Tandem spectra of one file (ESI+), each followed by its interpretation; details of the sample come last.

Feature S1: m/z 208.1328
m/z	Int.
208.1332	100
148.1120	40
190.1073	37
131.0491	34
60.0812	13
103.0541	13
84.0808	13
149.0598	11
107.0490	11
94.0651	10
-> The ion is C12H18NO2+. tR 0.6 min.
Assigned peaks: 208.1332 C12H18NO2+ (precursor) | 149.0598 C9H9O2+ (loss of C3H9N) | 148.1120 C10H14N+ (loss of C2H4O2) | 131.0491 C9H7O+ (loss of C3H11NO) | 107.0490 C7H7O+ | 103.0541 C8H7+ | 94.0651 C6H8N+ | 84.0808 C5H10N+ | 60.0812 C3H10N+

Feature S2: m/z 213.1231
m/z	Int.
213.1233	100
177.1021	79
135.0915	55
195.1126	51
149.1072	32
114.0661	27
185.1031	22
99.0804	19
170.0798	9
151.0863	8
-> C10H17N2O3+; most likely C10H16N2O3 as [M+H]+. No structure assigned. tR 0.6 min.
Assigned peaks: 213.1233 C10H17N2O3+ (precursor) | 195.1126 C10H15N2O2+ (loss of H2O) | 177.1021 C10H13N2O+ (loss of 2 H2O) | 151.0863 C8H11N2O+ (loss of C2H6O2) | 149.1072 C9H13N2+ (loss of CH2O2 + H2O) | 135.0915 C8H11N2+ (loss of C2H6O3) | 99.0804 C6H11O+

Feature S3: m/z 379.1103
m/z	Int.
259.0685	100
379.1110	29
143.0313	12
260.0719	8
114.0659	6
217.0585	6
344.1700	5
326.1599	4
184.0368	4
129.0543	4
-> C15H20N2NaO8+; most likely C15H20N2O8 as [M+Na]+. No structure assigned. tR 0.6 min.
Assigned peaks: 379.1110 C15H20N2NaO8+ (precursor) | 259.0685 C11H12N2NaO4+ | 217.0585 C9H10N2NaO3+ | 184.0368 C9H7NNaO2+ | 143.0313 C4H8NaO4+

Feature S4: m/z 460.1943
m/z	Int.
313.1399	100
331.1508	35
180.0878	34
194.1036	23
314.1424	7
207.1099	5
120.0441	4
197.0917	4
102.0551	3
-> 5-methyltetrahydrofolic acid, CN1c2c(nc(N)[nH]c2=O)NCC1CNc1ccc(C(=O)NC(CCC(=O)O)C(=O)O)cc1; C20H25N7O6, [M+H]+. No standard was run. tR 0.6 min.
Possible structures for C20H25N7O6 [M+H]+ (probability): 93% 5-methyltetrahydrofolic acid, CN1c2c(nc(N)[nH]c2=O)NCC1CNc1ccc(C(=O)NC(CCC(=O)O)C(=O)O)cc1 | 7% not listed
Assigned peaks: 331.1508 C15H19N6O3+ | 194.1036 C8H12N5O+ | 180.0878 C7H10N5O+ | 120.0441 C7H6NO+

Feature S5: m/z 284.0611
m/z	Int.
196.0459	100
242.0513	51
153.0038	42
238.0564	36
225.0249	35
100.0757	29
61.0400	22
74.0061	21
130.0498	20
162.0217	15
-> C9H18NO5S2+; most likely C9H17NO5S2 as [M+H]+. No structure assigned. Likely class: Carboxylic acids and derivatives. tR 0.7 min.
Possible structures for C9H17NO5S2 [M+H]+ (probability): 13% CC(=O)NC(CSCCCS(C)(=O)=O)C(=O)O (in silico) | 6% 2-acetamido-3-(2-ethylsulfonylethylsulfanyl)propanoic acid, CCS(=O)(=O)CCSCC(NC(C)=O)C(=O)O | 81% not listed
Assigned peaks: 242.0513 C7H16NO4S2+ (loss of C2H2O) | 238.0564 C8H16NO3S2+ (loss of CH2O2) | 225.0249 C7H13O4S2+ (loss of C2H5NO) | 196.0459 C6H14NO2S2+ (loss of C3H4O3) | 162.0217 C5H8NO3S+ | 153.0038 C4H9O2S2+ | 130.0498 C5H8NO3+ | 100.0757 C5H10NO+ | 74.0061 C2H4NS+

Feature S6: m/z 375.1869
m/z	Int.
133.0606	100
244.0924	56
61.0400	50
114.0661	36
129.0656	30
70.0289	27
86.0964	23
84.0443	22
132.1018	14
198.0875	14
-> C15H27N4O7+; most likely C15H26N4O7 as [M+H]+. No structure assigned. tR 0.7 min.
Assigned peaks: 244.0924 C9H14N3O5+ | 198.0875 C8H12N3O3+ | 133.0606 C4H9N2O3+ | 132.1018 C6H14NO2+ | 129.0656 C5H9N2O2+ | 114.0661 C4H8N3O+ | 86.0964 C5H12N+ | 84.0443 C4H6NO+ | 70.0289 C3H4NO+

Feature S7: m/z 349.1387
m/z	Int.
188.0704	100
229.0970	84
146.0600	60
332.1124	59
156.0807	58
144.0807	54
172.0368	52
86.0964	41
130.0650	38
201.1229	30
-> C17H21N2O6+; most likely C17H20N2O6 as [M+H]+. No structure assigned. tR 0.7 min.
Assigned peaks: 332.1124 C17H18NO6+ (loss of NH3) | 229.0970 C13H13N2O2+ | 201.1229 C9H17N2O3+ | 188.0704 C11H10NO2+ | 172.0368 C7H8O5+• | 156.0807 C11H10N+ | 146.0600 C9H8NO+ | 144.0807 C10H10N+ | 130.0650 C9H8N+ | 86.0964 C5H12N+

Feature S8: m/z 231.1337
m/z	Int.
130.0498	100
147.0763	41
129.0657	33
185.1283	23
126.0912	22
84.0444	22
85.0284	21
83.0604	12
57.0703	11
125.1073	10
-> C10H19N2O4+; most likely C10H18N2O4 as [M+H]+. No structure assigned. tR 0.7 min.
Possible structures for C10H18N2O4 [M+H]+ (probability): 21% valerylglutamine, CCCCC(=O)NC(CCC(N)=O)C(=O)O | 6% isovalerylglutamine, CC(C)CC(=O)NC(CCC(N)=O)C(=O)O | 73% not listed
Assigned peaks: 185.1283 C9H17N2O2+ (loss of CH2O2) | 147.0763 C5H11N2O3+ (loss of C5H8O) | 130.0498 C5H8NO3+ | 129.0657 C5H9N2O2+ | 126.0912 C7H12NO+ | 125.1073 C7H13N2+ | 85.0284 C4H5O2+ | 84.0444 C4H6NO+ | 83.0604 C4H7N2+ | 57.0703 C4H9+

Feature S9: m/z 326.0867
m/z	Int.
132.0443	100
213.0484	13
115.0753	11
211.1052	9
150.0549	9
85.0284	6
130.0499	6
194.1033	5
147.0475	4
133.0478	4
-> C14H16NO8+; most likely C14H15NO8 as [M+H]+. No structure assigned. tR 0.7 min.
Possible structures for C14H15NO8 [M+H]+ (probability): 8% O=C1Nc2ccccc2C1OC1OC(C(=O)O)C(O)C(O)C1O (in silico) | 3% Dihyroxy-1H-indole glucuronide I, O=C(O)C1OC(Oc2cc3[nH]ccc3cc2O)C(O)C(O)C1O | 89% not listed
Assigned peaks: 150.0549 C8H8NO2+ | 132.0443 C8H6NO+ | 130.0499 C5H8NO3+ | 115.0753 C6H11O2+ | 85.0284 C4H5O2+

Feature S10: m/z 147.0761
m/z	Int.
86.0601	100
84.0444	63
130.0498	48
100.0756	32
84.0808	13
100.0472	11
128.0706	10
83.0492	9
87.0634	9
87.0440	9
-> The ion is C5H11N2O3+. May be an in-source fragment of S8. tR 0.8 min.
Assigned peaks: 130.0498 C5H8NO3+ (loss of NH3) | 87.0440 C4H7O2+ (loss of CH4N2O) | 86.0601 C4H8NO+ (loss of CH3NO2) | 84.0444 C4H6NO+ (loss of CH5NO2)

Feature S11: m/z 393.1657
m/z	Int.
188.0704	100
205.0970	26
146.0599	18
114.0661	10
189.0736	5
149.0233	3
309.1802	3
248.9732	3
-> No annotation. tR 0.8 min.

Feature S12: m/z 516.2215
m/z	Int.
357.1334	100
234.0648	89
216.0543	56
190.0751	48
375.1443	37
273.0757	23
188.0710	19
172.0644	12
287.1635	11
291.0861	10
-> Unassigned. tR 0.9 min.

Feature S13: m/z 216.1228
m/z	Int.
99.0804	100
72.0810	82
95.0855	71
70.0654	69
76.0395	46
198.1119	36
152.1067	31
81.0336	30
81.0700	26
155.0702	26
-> The ion is C10H18NO4+. tR 0.9 min.
Assigned peaks: 198.1119 C10H16NO3+ (loss of H2O) | 155.0702 C8H11O3+ (loss of C2H7NO) | 152.1067 C9H14NO+ (loss of CH2O2 + H2O) | 99.0804 C6H11O+ | 95.0855 C7H11+ | 81.0700 C6H9+ | 81.0336 C5H5O+ | 76.0395 C2H6NO2+ | 72.0810 C4H10N+ | 70.0654 C4H8N+

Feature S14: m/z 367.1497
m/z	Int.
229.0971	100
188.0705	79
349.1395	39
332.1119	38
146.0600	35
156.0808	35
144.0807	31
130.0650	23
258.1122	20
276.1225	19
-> Formula C17H22N2O7, ion [M+H]+. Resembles 1-beta-D-Glucopyranosyl-L-tryptophan (c12ccccc1n(C1OC(CO)C(O)C(O)C1O)cc2CC(N)C(=O)O) but not peak for peak; possibly an isomer. tR 0.9 min.
Assigned peaks: 332.1119 C17H18NO6+ (loss of H2O + NH3) | 276.1225 C15H18NO4+ (loss of C2H5NO3) | 258.1122 C15H16NO3+ | 229.0971 C13H13N2O2+ | 188.0705 C11H10NO2+ | 156.0808 C11H10N+ | 146.0600 C9H8NO+ | 144.0807 C10H10N+ | 130.0650 C9H8N+

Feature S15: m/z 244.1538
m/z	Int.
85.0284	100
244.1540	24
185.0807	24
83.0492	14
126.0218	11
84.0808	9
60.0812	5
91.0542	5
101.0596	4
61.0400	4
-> CAR 5:1, C12H22NO4, [M]+ (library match). tR 1.0 min.
Assigned peaks: 244.1540 C12H22NO4+ (precursor) | 185.0807 C9H13O4+ (loss of C3H9N) | 101.0596 C5H9O2+ | 85.0284 C4H5O2+ | 84.0808 C5H10N+ | 83.0492 C5H7O+ | 60.0812 C3H10N+

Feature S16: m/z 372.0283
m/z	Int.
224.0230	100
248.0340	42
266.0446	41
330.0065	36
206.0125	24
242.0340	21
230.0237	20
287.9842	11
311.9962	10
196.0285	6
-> No annotation. tR 1.0 min.

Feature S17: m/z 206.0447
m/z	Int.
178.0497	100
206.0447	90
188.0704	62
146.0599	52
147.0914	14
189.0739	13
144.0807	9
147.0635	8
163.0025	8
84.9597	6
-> C10H8NO4+; most likely C10H7NO4 as [M+H]+. No structure assigned. tR 1.1 min.
Possible structures for C10H7NO4 [M+H]+ (probability): 22% xanthurenic acid, O=C(O)c1cc(O)c2cccc(O)c2n1 | 4% 6-hydroxykynurenic acid, O=C(O)c1cc(=O)c2cc(O)ccc2[nH]1 | 74% not listed
Assigned peaks: 206.0447 C10H8NO4+ (precursor) | 178.0497 C9H8NO3+ (loss of CO)

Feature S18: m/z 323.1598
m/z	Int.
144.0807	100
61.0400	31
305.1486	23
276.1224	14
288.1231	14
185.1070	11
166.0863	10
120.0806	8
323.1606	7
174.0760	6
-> C16H23N2O5+; most likely C16H22N2O5 as [M+H]+. No structure assigned. tR 1.1 min.
Assigned peaks: 323.1606 C16H23N2O5+ (precursor) | 305.1486 C16H21N2O4+ (loss of H2O) | 288.1231 C16H18NO4+ (loss of H2O + NH3) | 276.1224 C15H18NO4+ (loss of CH5NO) | 185.1070 C12H13N2+ | 174.0760 C7H12NO4+ | 166.0863 C9H12NO2+ | 144.0807 C10H10N+ | 120.0806 C8H10N+

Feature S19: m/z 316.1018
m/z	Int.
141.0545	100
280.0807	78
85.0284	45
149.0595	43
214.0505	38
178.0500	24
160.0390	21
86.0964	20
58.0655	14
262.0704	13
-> C13H18NO8+; most likely C13H17NO8 as [M+H]+. No structure assigned. tR 1.1 min.
Possible structures for C13H17NO8 [M+H]+ (probability): 8% O=C(O)c1cc(NC2OC(CO)C(O)C(O)C2O)ccc1O | 3% O=C(O)c1cccc(O)c1NCC1(O)OC(CO)C(O)C1O (in silico) | 89% not listed
Assigned peaks: 280.0807 C13H14NO6+ (loss of 2 H2O) | 262.0704 C13H12NO5+ (loss of 3 H2O) | 214.0505 C12H8NO3+ | 178.0500 C9H8NO3+ | 160.0390 C9H6NO2+ | 149.0595 C9H9O2+ | 141.0545 C7H9O3+ | 86.0964 C5H12N+ | 85.0284 C4H5O2+ | 58.0655 C3H8N+

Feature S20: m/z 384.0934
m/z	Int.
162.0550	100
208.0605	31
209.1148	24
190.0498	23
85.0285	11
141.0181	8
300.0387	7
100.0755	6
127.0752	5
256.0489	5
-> C16H18NO10+; most likely C16H17NO10 as [M+H]+. No structure assigned. tR 1.2 min.
Assigned peaks: 208.0605 C10H10NO4+ | 190.0498 C10H8NO3+ | 162.0550 C9H8NO2+ | 141.0181 C6H5O4+ | 127.0752 C7H11O2+ | 100.0755 C5H10NO+ | 85.0285 C4H5O2+

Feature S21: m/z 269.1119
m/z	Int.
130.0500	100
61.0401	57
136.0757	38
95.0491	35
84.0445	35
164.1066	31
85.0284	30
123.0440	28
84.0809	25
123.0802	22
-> C12H17N2O5+; most likely C12H16N2O5 as [M+H]+. No structure assigned. tR 1.2 min.
Assigned peaks: 164.1066 C10H14NO+ | 136.0757 C8H10NO+ | 130.0500 C5H8NO3+ | 123.0802 C8H11O+ | 123.0440 C7H7O2+ | 95.0491 C6H7O+ | 85.0284 C4H5O2+ | 84.0809 C5H10N+ | 84.0445 C4H6NO+

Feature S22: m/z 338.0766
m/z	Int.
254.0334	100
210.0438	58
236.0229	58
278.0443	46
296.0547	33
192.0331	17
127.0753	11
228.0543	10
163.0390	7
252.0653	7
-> No confident match or formula. tR 1.3 min.

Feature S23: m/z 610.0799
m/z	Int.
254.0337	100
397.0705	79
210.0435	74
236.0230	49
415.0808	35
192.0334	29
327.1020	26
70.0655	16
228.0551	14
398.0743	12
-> Unknown. tR 1.3 min.

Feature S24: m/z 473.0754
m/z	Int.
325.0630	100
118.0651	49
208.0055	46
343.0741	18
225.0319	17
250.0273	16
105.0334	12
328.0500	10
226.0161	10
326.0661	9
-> No annotation. tR 1.3 min.

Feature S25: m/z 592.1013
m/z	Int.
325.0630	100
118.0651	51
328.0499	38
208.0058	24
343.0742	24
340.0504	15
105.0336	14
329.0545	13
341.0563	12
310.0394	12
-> No confident match or formula. tR 1.3 min.

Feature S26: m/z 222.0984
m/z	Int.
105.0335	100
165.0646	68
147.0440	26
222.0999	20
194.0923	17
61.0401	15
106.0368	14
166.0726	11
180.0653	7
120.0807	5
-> The ion is C9H12N5O2+. Likely class: Pteridines and derivatives. tR 1.3 min.
Assigned peaks: 222.0999 C9H12N5O2+ (precursor) | 166.0726 C6H8N5O+ (loss of C3H4O) | 165.0646 C6H7N5O+•

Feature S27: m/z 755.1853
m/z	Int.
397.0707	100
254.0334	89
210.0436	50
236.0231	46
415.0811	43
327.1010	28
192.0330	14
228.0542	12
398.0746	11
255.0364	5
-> No annotation. tR 1.3 min.

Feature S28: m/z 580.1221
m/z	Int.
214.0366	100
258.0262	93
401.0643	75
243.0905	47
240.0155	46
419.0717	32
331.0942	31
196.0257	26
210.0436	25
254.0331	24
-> Unassigned. tR 1.3 min.

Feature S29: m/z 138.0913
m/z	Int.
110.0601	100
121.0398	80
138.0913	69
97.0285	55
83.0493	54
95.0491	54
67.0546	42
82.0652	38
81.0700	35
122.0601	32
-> The ion is C8H12NO+. tR 1.3 min.
Assigned peaks: 138.0913 C8H12NO+ (precursor) | 122.0601 C7H8NO+ (loss of CH4) | 110.0601 C6H8NO+ (loss of C2H4) | 95.0491 C6H7O+ (loss of C2H5N) | 83.0493 C5H7O+ (loss of C3H5N) | 82.0652 C5H8N+ (loss of C3H4O) | 81.0700 C6H9+ (loss of C2H3NO) | 67.0546 C5H7+ (loss of C3H5NO)

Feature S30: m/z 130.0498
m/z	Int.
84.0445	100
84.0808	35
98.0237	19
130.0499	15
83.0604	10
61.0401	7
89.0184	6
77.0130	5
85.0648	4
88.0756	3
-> The ion is C5H8NO3+. Possibly formed in the source. tR 1.4 min.
Assigned peaks: 130.0499 C5H8NO3+ (precursor) | 98.0237 C4H4NO2+ (loss of CH4O) | 84.0445 C4H6NO+ (loss of CH2O2)

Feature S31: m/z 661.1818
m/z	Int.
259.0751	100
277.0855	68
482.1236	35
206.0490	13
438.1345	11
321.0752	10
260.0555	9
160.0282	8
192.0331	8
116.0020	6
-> Unknown. tR 1.5 min.

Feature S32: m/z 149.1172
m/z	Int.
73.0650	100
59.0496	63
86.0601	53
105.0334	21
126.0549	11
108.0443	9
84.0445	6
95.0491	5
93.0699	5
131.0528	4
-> C7H17O3+; most likely C7H16O3 as [M+H]+. No structure assigned. tR 1.5 min.
Assigned peaks: 73.0650 C4H9O+ (loss of C3H8O2) | 59.0496 C3H7O+ (loss of C4H10O2)

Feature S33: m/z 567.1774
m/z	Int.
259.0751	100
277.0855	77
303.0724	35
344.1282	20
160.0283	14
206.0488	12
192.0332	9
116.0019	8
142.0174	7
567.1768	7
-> No annotation. tR 1.5 min.

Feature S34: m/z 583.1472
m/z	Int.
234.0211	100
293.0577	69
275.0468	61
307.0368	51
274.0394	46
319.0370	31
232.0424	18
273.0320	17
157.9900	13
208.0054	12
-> Not annotated. tR 1.5 min.

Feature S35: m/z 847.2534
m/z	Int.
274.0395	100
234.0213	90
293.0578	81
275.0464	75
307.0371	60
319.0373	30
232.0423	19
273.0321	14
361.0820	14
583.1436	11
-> No annotation. tR 1.5 min.

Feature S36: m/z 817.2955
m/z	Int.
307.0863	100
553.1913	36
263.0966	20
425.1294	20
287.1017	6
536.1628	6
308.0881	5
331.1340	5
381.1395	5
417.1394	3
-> Unassigned. tR 1.6 min.

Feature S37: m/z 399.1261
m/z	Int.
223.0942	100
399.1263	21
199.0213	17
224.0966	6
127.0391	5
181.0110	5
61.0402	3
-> C16H24NaO10+; most likely C16H24O10 as [M+Na]+. No structure assigned. tR 1.7 min.
Assigned peaks: 399.1263 C16H24NaO10+ (precursor) | 223.0942 C10H16NaO4+ | 199.0213 C6H8NaO6+ | 181.0110 C6H6NaO5+ | 127.0391 C6H7O3+

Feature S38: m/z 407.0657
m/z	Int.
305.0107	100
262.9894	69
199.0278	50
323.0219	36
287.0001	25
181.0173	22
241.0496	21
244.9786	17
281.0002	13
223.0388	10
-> Unassigned. tR 1.7 min.

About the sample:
Organism: Homo sapiens
Mass spectrometer: Q Exactive
This injection: material: urine; method: C18 RP-UHPLC, positive mode, Q Exactive
Data set: IIN - Seed Urine Data
